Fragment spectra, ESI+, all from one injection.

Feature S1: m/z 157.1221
55.054,574 [C4H7+] | 57.070,196 [C4H9+]
69.034,179 [C4H5O+ (C5H12O lost)] | 69.070,1000 [C5H9+ (C4H8O2 lost)]
71.049,201 [C4H7O+ (C5H10O lost)] | 79.054,176 [C6H7+ (C3H10O2 lost)]
81.070,243 [C6H9+ (C3H8O2 lost)] | 83.049,355 [C5H7O+ (C4H10O lost)]
83.085,607 [C6H11+ (C3H6O2 lost)] | 93.070,521 [C7H9+ (C2H8O2 lost)]
95.085,303 [C7H11+ (C2H6O2 lost)] | 97.028,326
97.065,589 [C6H9O+ (C3H8O lost)] | 97.101,372 [C7H13+ (C2H4O2 lost)]
111.044,367 | 111.080,430 [C7H11O+ (C2H6O lost)]
115.964,314 | 121.101,228 [C9H13+ (2 H2O lost)]
125.002,628 | 139.075,415
139.112,323 [C9H15O+ (H2O lost)] | 157.122,301 [precursor]
Ion C9H17O2+, likely [M+H]+ of C9H16O2; structure open. Class: Lactones. tR 6 s.
Possible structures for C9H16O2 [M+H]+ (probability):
- 7% Hept-trans-2-en-1-yl acetate, CCCCC=CCOC(C)=O
- 6% hex-2-en-1-yl propanoate, CCCC=CCOC(=O)CC
- 4% Delta-nonalactone, CCCCC1CCCC(=O)O1
- 3% Allyl hexanoate, C=CCOC(=O)CCCCC
- 80% other

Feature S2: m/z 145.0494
57.034,200 [C3H5O+ (C3H4O3 lost)] | 60.044,218
69.033,320 [C4H5O+ (C2H4O3 lost)] | 71.013,155 [C3H3O2+ (C3H6O2 lost)]
71.049,450 [C4H7O+ (C2H2O3 lost)] | 73.028,155 [C3H5O2+ (C3H4O2 lost)]
81.033,210 [C5H5O+ (CH2O2 + H2O lost)] | 83.013,538 [C4H3O2+ (C2H6O2 lost)]
83.049,287 [C5H7O+ (CH2O3 lost)] | 85.028,1000 [C4H5O2+ (C2H4O2 lost)]
89.060,159 [C4H9O2+ (C2O2 lost)] | 97.028,191 [C5H5O2+ (CH4O2 lost)]
99.044,712 [C5H7O2+ (CH2O2 lost)] | 99.055,182
100.076,148 | 101.023,152 [C4H5O3+ (C2H4O lost)]
113.023,144 [C5H5O3+ (CH4O lost)] | 118.967,297
121.966,610 | 122.019,347
127.039,444 [C6H7O3+ (H2O lost)] | 145.049,827 [precursor]
The ion is C6H9O4+. tR 6 s.

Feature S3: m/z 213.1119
55.054,417 [C4H7+] | 57.070,512 [C4H9+]
67.054,325 [C5H7+] | 69.070,1000 [C5H9+]
71.085,390 [C5H11+] | 81.070,544 [C6H9+]
83.085,863 [C6H11+] | 85.065,366 [C5H9O+]
88.076,921 | 95.085,564 [C7H11+]
97.065,379 [C6H9O+] | 97.101,609 [C7H13+]
107.086,386 [C8H11+] | 111.044,295 [C6H7O2+]
121.101,406 [C9H13+ (C2H4O4 lost)] | 125.023,376 [C6H5O3+ (C5H12O lost)]
125.060,559 [C7H9O2+ (C4H8O2 lost)] | 135.117,303 [C10H15+ (CH2O4 lost)]
153.054,739 [C8H9O3+ (C3H8O lost)] | 153.091,984 [C9H13O2+ (C2H4O2 lost)]
167.070,694 [C9H11O3+ (C2H6O lost)] | 195.102,515 [C11H15O3+ (H2O lost)]
Ion C11H17O4+, likely [M+H]+ of C11H16O4; structure open. tR 7 s.

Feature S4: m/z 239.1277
57.070,371 [C4H9+] | 67.054,166 [C5H7+]
69.070,180 [C5H9+] | 71.049,148 [C4H7O+]
71.086,214 [C5H11+] | 81.070,346 [C6H9+]
83.085,179 [C6H11+] | 85.101,151 [C6H13+]
89.060,1000 [C4H9O2+] | 95.049,220 [C6H7O+]
95.085,464 [C7H11+] | 99.044,245 [C5H7O2+]
109.064,170 [C7H9O+] | 109.101,339 [C8H13+]
126.972,319 | 133.086,370 [C6H13O3+]
144.982,266 | 153.091,245 [C9H13O2+ (C4H6O2 lost)]
161.096,158 [C11H13O+ (C2H6O3 lost)] | 179.106,169 [C11H15O2+ (C2H4O2 lost)]
221.116,224 [C13H17O3+ (H2O lost)] | 239.127,157 [precursor]
Ion C13H19O4+, likely [M+H]+ of C13H18O4; structure open. tR 7 s.

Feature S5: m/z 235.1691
57.070,158 [C4H9+] | 71.049,20 [C4H7O+]
81.070,62 [C6H9+] | 83.085,21 [C6H11+]
88.022,21 | 93.070,20 [C7H9+]
95.085,89 [C7H11+] | 101.060,66 [C5H9O2+]
107.085,24 [C8H11+] | 109.065,26 [C7H9O+]
113.963,31 | 119.086,28 [C9H11+]
131.974,32 | 133.101,29 [C10H13+]
135.080,23 [C9H11O+] | 175.112,20 [C12H15O+ (C3H8O lost)]
179.106,197 [C11H15O2+ (C4H8 lost)] | 189.091,30
193.929,20 | 211.941,26
217.194,22 | 235.169,1000 [precursor]
Ion C15H23O2+, likely [M+H]+ of C15H22O2; structure open. tR 8 s.
Possible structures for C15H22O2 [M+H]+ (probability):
- 16% 3,5-Ditert-butyl-4-hydroxybenzaldehyde, CC(C)(C)c1cc(C=O)cc(C(C)(C)C)c1O
- 9% 3,5-Di-tert-butylsalicylaldehyde, CC(C)(C)c1cc(C=O)c(O)c(C(C)(C)C)c1
- 75% other

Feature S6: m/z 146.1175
60.081,322 [C3H10N+ (C4H6O2 lost)] | 84.044,31 [C4H6NO+ (C3H10O lost)]
84.081,231 [C5H10N+ (C2H6O2 lost)] | 86.060,142 [C4H8NO+ (C3H8O lost)]
86.096,33 [C5H12N+ (C2H4O2 lost)] | 87.044,591 [C4H7O2+ (C3H9N lost)]
91.054,46 | 99.044,34
100.075,87 [C5H10NO+ (C2H6O lost)] | 114.055,48
114.066,71 | 118.065,36
118.086,47 [C5H12NO2+ (C2H4 lost)] | 119.049,49
119.085,57 | 122.019,83
123.964,338 | 124.015,95
128.070,69 | 130.050,34
130.086,145 [C6H12NO2+ (CH4 lost)] | 146.117,1000 [precursor]
The ion is C7H16NO2+. tR 18 s.

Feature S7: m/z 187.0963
67.054,281 [C5H7+] | 81.070,492 [C6H9+]
88.021,295 | 95.085,402 [C7H11+ (C2H4O4 lost)]
99.044,163 [C5H7O2+ (C4H8O2 lost)] | 109.065,147 [C7H9O+ (C2H6O3 lost)]
109.101,273 [C8H13+ (CH2O4 lost)] | 113.023,314 [C5H5O3+ (C4H10O lost)]
118.967,149 | 119.975,283
123.080,1000 [C8H11O+ (CH2O2 + H2O lost)] | 123.117,200
127.039,193 [C6H7O3+ (C3H8O lost)] | 134.962,187
137.059,199 [C8H9O2+ (CH6O2 lost)] | 141.091,277 [C8H13O2+ (CH2O2 lost)]
144.997,167 | 151.075,310 [C9H11O2+ (2 H2O lost)]
154.057,137 | 169.086,188 [C9H13O3+ (H2O lost)]
172.992,138 | 187.096,292 [precursor]
Ion C9H15O4+, likely [M+H]+ of C9H14O4; structure open. tR 24 s.
Possible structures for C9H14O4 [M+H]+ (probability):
- 7% 2-(3-methylbutylidene)butanedioic acid, CC(C)CC=C(CC(=O)O)C(=O)O
- 93% other

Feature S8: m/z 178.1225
55.018,117 [C3H3O+] | 58.065,167 [C3H8N+]
73.028,138 | 81.070,21 [C6H9+ (C5H7NO lost)]
88.022,46 | 91.054,86 [C7H7+ (C4H9NO lost)]
95.049,19 [C6H7O+ (C5H9N lost)] | 105.033,35 [C7H5O+ (C4H11N lost)]
105.070,50 [C8H9+ (C3H7NO lost)] | 118.086,18
119.049,467 [C8H7O+ (C3H9N lost)] | 120.053,20
123.044,25 | 133.065,71 [C9H9O+ (C2H7N lost)]
133.101,33 [C10H13+ (CH3NO lost)] | 137.060,29
147.044,364 | 151.076,24
155.975,115 | 161.059,191
161.096,18 | 178.122,1000 [precursor]
The ion is C11H16NO+. tR 48 s.
Possible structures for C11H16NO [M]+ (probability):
- 33% trimethyl(phenacyl)azanium, C[N+](C)(C)CC(=O)c1ccccc1
- 67% other

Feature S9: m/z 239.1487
59.049,40 [C3H7O+] | 81.070,22
87.044,29 | 89.060,1000 [C4H9O2+]
95.049,33 | 95.085,25
99.044,29 | 105.033,119 [C7H5O+]
107.070,40 | 109.101,23
133.086,389 [C6H13O3+] | 151.096,32
153.091,21 | 163.075,66
177.112,42 [C8H17O4+ (C2H6O2 lost)] | 179.106,27
195.123,92 [C8H19O5+ (C2H4O lost)] | 198.001,36
216.011,55 | 221.117,27
239.149,86 [precursor]
The ion is C10H23O6+. Class: Organooxygen compounds. May be an in-source fragment. tR 51 s.

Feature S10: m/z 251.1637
59.049,1000 [C3H7O+] | 73.028,142 [C3H5O2+]
81.070,121 [C6H9+] | 93.070,269 [C7H9+]
95.085,140 [C7H11+] | 99.044,131 [C5H7O2+]
101.060,115 [C5H9O2+] | 107.085,141 [C8H11+]
109.065,267 [C7H9O+] | 117.091,301 [C6H13O2+]
123.080,144 [C8H11O+] | 125.096,118 [C8H13O+]
133.100,137 [C10H13+] | 135.080,132 [C9H11O+]
148.019,273 | 148.977,140
191.107,116 [C12H15O2+ (C3H8O lost)] | 205.086,114
233.081,191 | 233.117,222
233.153,273 [C15H21O2+ (H2O lost)] | 251.163,340 [precursor]
The ion is C15H23O3+. tR 66 s.

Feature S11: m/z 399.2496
55.055,286 [C4H7+] | 57.070,751 [C4H9+]
59.049,77 [C3H7O+] | 71.085,126 [C5H11+]
73.029,75 [C3H5O2+] | 83.085,379 [C6H11+]
89.059,102 [C4H9O2+] | 101.060,81 [C5H9O2+]
101.096,670 [C6H13O+] | 129.054,73 [C6H9O3+]
143.011,116 [C2H8O5P+] | 147.065,90 [C6H11O4+]
199.073,1000 [C6H16O5P+] | 218.838,63
278.825,62 | 299.161,588 [C12H28O6P+]
347.848,142
Tri(butoxyethyl)phosphate, CCCCOCCOP(=O)(OCCOCCCC)OCCOCCCC or a close isomer (C18H39O7P, [M+H]+). Class: Organic phosphoric acids and derivatives. tR 69 s.
Possible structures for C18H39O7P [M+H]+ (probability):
- 47% Tri(butoxyethyl)phosphate, CCCCOCCOP(=O)(OCCOCCCC)OCCOCCCC
- 53% other

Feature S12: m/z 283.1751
57.070,58 | 71.085,30
81.070,31 | 83.085,26
89.060,1000 [C4H9O2+] | 93.070,57
95.085,48 | 97.065,24
99.044,69 | 107.049,51
107.070,55 | 109.101,23
127.075,23 | 133.086,471 [C6H13O3+]
177.112,81 [C8H17O4+] | 223.132,27
232.935,29 | 239.148,229 [C10H23O6+ (C2H4O lost)]
242.012,24 | 247.132,56
265.142,85 | 283.175,68 [precursor]
Formula C12H26O7, ion [M+H]+. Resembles Hexaethylene glycol (OCCOCCOCCOCCOCCOCCO) but not peak for peak; possibly an isomer. (Organooxygen compounds). tR 76 s.

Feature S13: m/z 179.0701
55.018,314 [C3H3O+] | 56.965,423
58.065,218 | 73.028,310 [C3H5O2+]
84.959,73 | 91.054,200 [C7H7+ (C3H4O3 lost)]
97.991,172 | 105.033,82 [C7H5O+ (C3H6O2 lost)]
105.070,125 [C8H9+ (C2H2O3 lost)] | 116.002,197
119.049,783 [C8H7O+ (C2H4O2 lost)] | 120.052,88
133.065,213 [C9H9O+ (CH2O2 lost)] | 133.101,94
137.060,71 [C8H9O2+ (C2H2O lost)] | 137.987,65
147.044,1000 [C9H7O2+ (CH4O lost)] | 155.975,358
161.059,538 [C10H9O2+ (H2O lost)] | 161.096,62
167.977,67 | 179.069,723 [precursor]
Ion C10H11O3+, likely [M+H]+ of C10H10O3; structure open. tR 78 s.
Possible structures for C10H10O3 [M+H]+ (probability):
- 22% Coniferyl aldehyde, COc1cc(C=CC=O)ccc1O
- 6% 3-(3-hydroxy-4-methoxyphenyl)prop-2-enal, COc1ccc(C=CC=O)cc1O
- 3% Methyl 4-hydroxycinnamate, COC(=O)C=Cc1ccc(O)cc1
- 69% other

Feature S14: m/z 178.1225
55.018,89 [C3H3O+] | 58.065,141 [C3H8N+]
73.028,77 | 88.021,39
91.054,67 [C7H7+ (C4H9NO lost)] | 95.049,15
105.033,17 [C7H5O+ (C4H11N lost)] | 105.070,36 [C8H9+ (C3H7NO lost)]
118.086,17 | 119.049,391 [C8H7O+ (C3H9N lost)]
119.085,24 [C9H11+ (C2H5NO lost)] | 120.052,22
133.065,56 [C9H9O+ (C2H7N lost)] | 133.101,26 [C10H13+ (CH3NO lost)]
137.060,26 | 137.987,26
147.044,263 | 151.075,16
155.975,111 | 161.060,170
161.096,16 [C11H13O+ (NH3 lost)] | 178.122,1000 [precursor]
The ion is C11H16NO+. tR 84 s.
Possible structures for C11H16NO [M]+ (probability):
- 19% trimethyl(phenacyl)azanium, C[N+](C)(C)CC(=O)c1ccccc1
- 6% (2-formylphenyl)methyl-trimethylazanium, C[N+](C)(C)Cc1ccccc1C=O
- 75% other

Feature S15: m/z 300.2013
56.913,22 | 57.070,30
89.060,1000 [C4H9O2+ (piece *CCOCCO)] | 92.987,23
95.086,43 [C7H11+] | 97.101,23
101.865,22 | 107.085,23
109.102,25 | 130.159,26
133.086,497 [C6H13O3+ (piece *CCOCCOCCO)] | 133.857,25
156.025,23 | 177.112,133
195.123,40 [C8H19O5+ (piece *OCCOCCOCCOCCO)] | 209.934,25
215.901,25 | 253.880,47
254.889,46 | 276.902,41
283.174,348 | 284.177,34
Best structure, with high confidence: Hexaethylene glycol, OCCOCCOCCOCCOCCOCCO (C12H26O7, [M+NH4]+). Class: Organooxygen compounds. tR 87 s.
Possible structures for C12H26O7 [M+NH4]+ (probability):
- 92% Hexaethylene glycol, OCCOCCOCCOCCOCCOCCO
- 8% other

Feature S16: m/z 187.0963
67.054,101 [C5H7+] | 79.054,94 [C6H7+]
81.070,378 [C6H9+] | 83.085,85 [C6H11+]
84.959,116 | 85.028,68 [C4H5O2+]
85.065,92 [C5H9O+] | 88.021,336
95.085,361 [C7H11+ (C2H4O4 lost)] | 99.044,102 [C5H7O2+ (C4H8O2 lost)]
105.033,73 [C7H5O+ (C2H10O3 lost)] | 105.070,111 [C8H9+ (CH6O4 lost)]
113.023,160 [C5H5O3+ (C4H10O lost)] | 123.080,1000 [C8H11O+ (CH2O2 + H2O lost)]
123.116,157 | 127.039,114 [C6H7O3+ (C3H8O lost)]
133.101,74 | 134.962,68
141.091,257 [C8H13O2+ (CH2O2 lost)] | 151.075,313 [C9H11O2+ (2 H2O lost)]
169.086,164 [C9H13O3+ (H2O lost)] | 187.096,241 [precursor]
The ion is C9H15O4+. tR 90 s.

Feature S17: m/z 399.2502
55.055,401 [C4H7+] | 57.070,1000 [C4H9+]
71.085,55 [C5H11+] | 76.954,57
83.085,272 [C6H11+] | 98.984,292 [H4O4P+]
101.060,103 [C5H9O2+] | 101.096,523 [C6H13O+]
111.043,80 [C6H7O2+] | 124.999,54 [C2H6O4P+]
129.054,104 [C6H9O3+] | 143.010,94 [C2H8O5P+]
199.073,661 [C6H16O5P+] | 233.930,65
299.162,272 [C12H28O6P+] | 329.839,74
347.849,128
Tri(butoxyethyl)phosphate, CCCCOCCOP(=O)(OCCOCCCC)OCCOCCCC or a close isomer (C18H39O7P, [M+H]+). Class: Organic phosphoric acids and derivatives. tR 90 s.
Possible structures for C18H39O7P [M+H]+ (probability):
- 48% Tri(butoxyethyl)phosphate, CCCCOCCOP(=O)(OCCOCCCC)OCCOCCCC
- 52% other

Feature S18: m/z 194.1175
58.065,128 [C3H8N+] | 59.049,30 [C3H7O+]
87.044,19 [C4H7O2+] | 89.060,223
107.049,25 [C7H7O+ (C4H9NO lost)] | 107.070,18
107.085,21 [C8H11+ (C3H5NO2 lost)] | 111.968,90
125.060,20 [C7H9O2+ (C4H7N lost)] | 129.979,62
133.065,22 [C9H9O+ (C2H7NO lost)] | 133.086,56
135.044,369 [C8H7O2+ (C3H9N lost)] | 135.080,24 [C9H11O+ (C2H5NO lost)]
138.066,77 | 141.970,38
149.059,28 [C9H9O2+ (C2H7N lost)] | 153.055,32
161.060,21 | 170.973,67
177.054,19 | 194.117,1000 [precursor]
The ion is C11H16NO2+. tR 132 s.
Possible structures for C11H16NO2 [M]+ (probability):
- 15% (4-carboxyphenyl)methyl-trimethylazanium, C[N+](C)(C)Cc1ccc(C(=O)O)cc1
- 85% other

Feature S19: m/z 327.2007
87.044,32 | 89.060,1000 [C4H9O2+ (piece *CCOCCO)]
90.063,21 | 107.070,36
133.086,515 [C6H13O3+ (piece *CCOCCOCCO)] | 177.112,102 [C8H17O4+ (piece *CCOCCOCCOCCO)]
283.176,27 | 304.901,39
327.202,72 [precursor]
Best structure, with high confidence: heptaethylene glycol, OCCOCCOCCOCCOCCOCCOCCO (C14H30O8, [M+H]+). Class: Organooxygen compounds. tR 146 s.
Possible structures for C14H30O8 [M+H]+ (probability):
- 98% heptaethylene glycol, OCCOCCOCCOCCOCCOCCOCCO
- 2% other

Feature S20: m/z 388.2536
87.044,37 | 89.060,1000 [C4H9O2+ (piece *CCOCCO)]
90.063,24 | 107.070,33
133.086,546 [C6H13O3+ (piece *CCOCCOCCO)] | 177.112,155 [C8H17O4+ (piece *CCOCCOCCOCCO)]
327.201,21 | 371.226,192 [C16H35O9+ (NH3 lost)]
372.231,21
Best structure, with high confidence: Octaethylene glycol, OCCOCCOCCOCCOCCOCCOCCOCCO (C16H34O9, [M+NH4]+). Class: Organooxygen compounds. tR 158 s.
Possible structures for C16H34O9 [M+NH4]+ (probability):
- 90% Octaethylene glycol, OCCOCCOCCOCCOCCOCCOCCOCCO
- 10% other

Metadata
MS platform: Q Exactive
Sample: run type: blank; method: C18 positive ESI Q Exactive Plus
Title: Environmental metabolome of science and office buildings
Tags: built environment
Repository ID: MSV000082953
